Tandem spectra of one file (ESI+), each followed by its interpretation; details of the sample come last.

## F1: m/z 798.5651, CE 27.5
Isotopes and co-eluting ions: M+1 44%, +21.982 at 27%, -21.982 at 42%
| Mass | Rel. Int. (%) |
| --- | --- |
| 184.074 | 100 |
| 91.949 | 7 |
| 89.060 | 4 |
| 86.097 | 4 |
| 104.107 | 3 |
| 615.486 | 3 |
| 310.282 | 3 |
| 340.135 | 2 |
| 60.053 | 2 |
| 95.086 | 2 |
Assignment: Lipid PC 36:4;O (C44H80NO9P, [M+H]+); chains and positions are not fixed. Confidence 0.95. Observed at 6.9 min.
Peaks:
- 184.074 = C5H15NO4P+

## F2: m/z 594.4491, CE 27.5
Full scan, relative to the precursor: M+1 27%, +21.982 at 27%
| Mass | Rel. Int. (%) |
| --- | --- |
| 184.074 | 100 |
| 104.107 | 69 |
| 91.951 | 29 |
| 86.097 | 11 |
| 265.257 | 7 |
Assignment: LPC 23:0, C31H64NO7P, [M+H]+; lysophosphatidylcholine by its class-specific fragments. Observed at 6.9 min.
Peaks:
- 184.074 = C5H15NO4P+
- 104.107 = C5H14NO+
- 86.097 = C5H12N+

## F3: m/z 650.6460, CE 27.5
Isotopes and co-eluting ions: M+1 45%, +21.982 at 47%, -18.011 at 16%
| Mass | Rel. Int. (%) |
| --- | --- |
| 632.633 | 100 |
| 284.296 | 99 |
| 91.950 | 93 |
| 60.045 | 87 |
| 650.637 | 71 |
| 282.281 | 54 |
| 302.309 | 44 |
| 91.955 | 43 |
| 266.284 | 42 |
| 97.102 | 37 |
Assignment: Lipid: Cer 42:1;O2 (C42H83NO3, [M+H]+). Observed at 17.3 min.
Peaks:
- 632.633 = C42H82NO2+ loss of H2O
- 302.309 = C18H40NO2+
- 284.296 = C18H38NO+
- 282.281 = C18H36NO+
- 266.284 = C18H36N+
- 97.102 = C7H13+
- 60.045 = C2H6NO+

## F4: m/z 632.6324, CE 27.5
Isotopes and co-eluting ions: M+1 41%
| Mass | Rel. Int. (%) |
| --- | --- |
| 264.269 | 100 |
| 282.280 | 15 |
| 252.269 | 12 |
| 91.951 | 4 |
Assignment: Lipid: Cer 18:1;O2/24:0 (C42H83NO3, [M+H-H2O]+). Double-bond positions are not determined. Observed at 17.7 min.
Peaks:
- 282.280 = C18H36NO+
- 264.269 = C18H34N+
- 252.269 = C17H34N+

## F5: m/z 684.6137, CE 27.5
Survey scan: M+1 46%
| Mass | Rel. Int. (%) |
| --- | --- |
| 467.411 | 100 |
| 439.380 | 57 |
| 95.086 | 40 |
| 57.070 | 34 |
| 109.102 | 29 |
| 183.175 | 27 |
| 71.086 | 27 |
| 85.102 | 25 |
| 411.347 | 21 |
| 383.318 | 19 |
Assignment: triacylglycerol; TG 38:0; C41H78O6; [M+NH4]+. Observed at 18.0 min.
Peaks:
- 467.411 = C29H55O4+
- 439.380 = C27H51O4+
- 411.347 = C25H47O4+
- 383.318 = C23H43O4+
- 183.175 = C12H23O+
- 109.102 = C8H13+
- 95.086 = C7H11+
- 85.102 = C6H13+
- 71.086 = C5H11+
- 57.070 = C4H9+

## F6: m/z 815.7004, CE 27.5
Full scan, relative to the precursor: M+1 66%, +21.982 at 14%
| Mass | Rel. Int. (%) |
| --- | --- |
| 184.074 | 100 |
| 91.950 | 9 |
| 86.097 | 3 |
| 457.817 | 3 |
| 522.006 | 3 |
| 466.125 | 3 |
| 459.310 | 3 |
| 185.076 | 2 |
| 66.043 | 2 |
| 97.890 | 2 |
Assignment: [M+H]+ of SM 42:1;O2, C47H95N2O6P (rule-based lipid annotation). Only the total of carbons and double bonds is known. Observed at 18.0 min.
Peaks:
- 184.074 = C5H15NO4P+

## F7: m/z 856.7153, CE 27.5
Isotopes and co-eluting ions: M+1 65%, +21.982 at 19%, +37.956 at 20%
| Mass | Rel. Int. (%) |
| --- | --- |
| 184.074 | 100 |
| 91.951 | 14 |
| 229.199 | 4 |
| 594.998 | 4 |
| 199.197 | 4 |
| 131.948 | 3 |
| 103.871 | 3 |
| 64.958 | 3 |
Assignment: Level 3: PC O-42:2 | C50H98NO7P | [M+H]+. Observed at 18.1 min.
Peaks:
- 184.074 = C5H15NO4P+

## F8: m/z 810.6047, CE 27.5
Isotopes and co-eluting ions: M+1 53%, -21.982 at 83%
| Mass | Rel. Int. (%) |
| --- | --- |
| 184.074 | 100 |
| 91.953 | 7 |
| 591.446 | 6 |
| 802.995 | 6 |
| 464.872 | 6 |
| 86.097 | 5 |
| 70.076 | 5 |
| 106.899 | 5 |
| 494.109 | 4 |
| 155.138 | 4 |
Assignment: phosphatidylcholine; PC 38:4; C46H84NO8P; [M+H]+. Sum composition; the individual chains are not resolved. Observed at 18.2 min.
Peaks:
- 184.074 = C5H15NO4P+
- 86.097 = C5H12N+

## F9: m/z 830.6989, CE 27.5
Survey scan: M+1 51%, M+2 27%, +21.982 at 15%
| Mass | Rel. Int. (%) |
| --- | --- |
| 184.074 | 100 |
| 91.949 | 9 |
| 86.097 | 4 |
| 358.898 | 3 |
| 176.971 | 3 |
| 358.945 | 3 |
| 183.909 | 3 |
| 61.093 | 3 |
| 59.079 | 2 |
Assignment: ether phosphatidylcholine; PC O-40:1; C48H96NO7P; [M+H]+. Observed at 18.3 min.
Peaks:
- 184.074 = C5H15NO4P+

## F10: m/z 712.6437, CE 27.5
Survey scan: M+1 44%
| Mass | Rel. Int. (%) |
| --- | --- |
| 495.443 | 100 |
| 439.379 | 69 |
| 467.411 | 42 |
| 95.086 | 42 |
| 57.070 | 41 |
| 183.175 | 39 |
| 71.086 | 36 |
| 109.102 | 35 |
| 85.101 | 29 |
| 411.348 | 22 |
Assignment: Level 3: TG 40:0 | C43H82O6 | [M+NH4]+. Observed at 18.9 min.
Peaks:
- 495.443 = C31H59O4+
- 467.411 = C29H55O4+
- 439.379 = C27H51O4+
- 411.348 = C25H47O4+
- 183.175 = C12H23O+
- 109.102 = C8H13+
- 95.086 = C7H11+
- 85.101 = C6H13+
- 71.086 = C5H11+
- 57.070 = C4H9+

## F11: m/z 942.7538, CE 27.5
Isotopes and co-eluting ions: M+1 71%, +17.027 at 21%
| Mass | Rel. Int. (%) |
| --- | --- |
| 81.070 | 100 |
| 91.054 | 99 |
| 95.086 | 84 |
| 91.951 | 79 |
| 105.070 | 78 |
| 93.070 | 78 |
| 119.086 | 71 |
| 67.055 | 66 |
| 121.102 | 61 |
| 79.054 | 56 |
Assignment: Ion C61H100NO6+, likely [M+NH4]+ of C61H96O6; structure open. Likely class: Glycerolipids. Confidence 0.96. Observed at 19.2 min.
Peaks:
- 121.102 = C9H13+
- 119.086 = C9H11+
- 105.070 = C8H9+
- 95.086 = C7H11+
- 93.070 = C7H9+
- 91.054 = C7H7+
- 81.070 = C6H9+
- 79.054 = C6H7+
- 67.055 = C5H7+

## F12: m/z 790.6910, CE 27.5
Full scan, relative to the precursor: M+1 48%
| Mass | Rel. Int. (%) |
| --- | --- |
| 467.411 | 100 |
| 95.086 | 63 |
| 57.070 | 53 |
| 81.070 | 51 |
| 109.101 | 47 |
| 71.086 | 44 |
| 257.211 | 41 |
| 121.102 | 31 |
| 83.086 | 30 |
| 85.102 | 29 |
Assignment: triacylglycerol; TG 46:3; C49H88O6; [M+NH4]+. Observed at 19.3 min.
Peaks:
- 467.411 = C29H55O4+
- 257.211 = C15H29O3+
- 121.102 = C9H13+
- 109.101 = C8H13+
- 95.086 = C7H11+
- 85.102 = C6H13+
- 83.086 = C6H11+
- 81.070 = C6H9+
- 71.086 = C5H11+
- 57.070 = C4H9+

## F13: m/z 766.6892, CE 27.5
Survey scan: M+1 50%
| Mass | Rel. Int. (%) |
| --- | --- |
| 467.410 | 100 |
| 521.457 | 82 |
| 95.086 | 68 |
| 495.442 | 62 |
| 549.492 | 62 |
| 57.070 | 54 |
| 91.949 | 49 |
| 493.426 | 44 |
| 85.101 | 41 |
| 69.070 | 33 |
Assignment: Lipid: TG 44:1 (C47H88O6, [M+NH4]+). Observed at 20.1 min.
Peaks:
- 549.492 = C35H65O4+
- 521.457 = C33H61O4+
- 495.442 = C31H59O4+
- 493.426 = C31H57O4+
- 467.410 = C29H55O4+
- 95.086 = C7H11+
- 85.101 = C6H13+
- 69.070 = C5H9+
- 57.070 = C4H9+

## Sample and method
MS platform: Thermo Q Exactive Orbitrap
Study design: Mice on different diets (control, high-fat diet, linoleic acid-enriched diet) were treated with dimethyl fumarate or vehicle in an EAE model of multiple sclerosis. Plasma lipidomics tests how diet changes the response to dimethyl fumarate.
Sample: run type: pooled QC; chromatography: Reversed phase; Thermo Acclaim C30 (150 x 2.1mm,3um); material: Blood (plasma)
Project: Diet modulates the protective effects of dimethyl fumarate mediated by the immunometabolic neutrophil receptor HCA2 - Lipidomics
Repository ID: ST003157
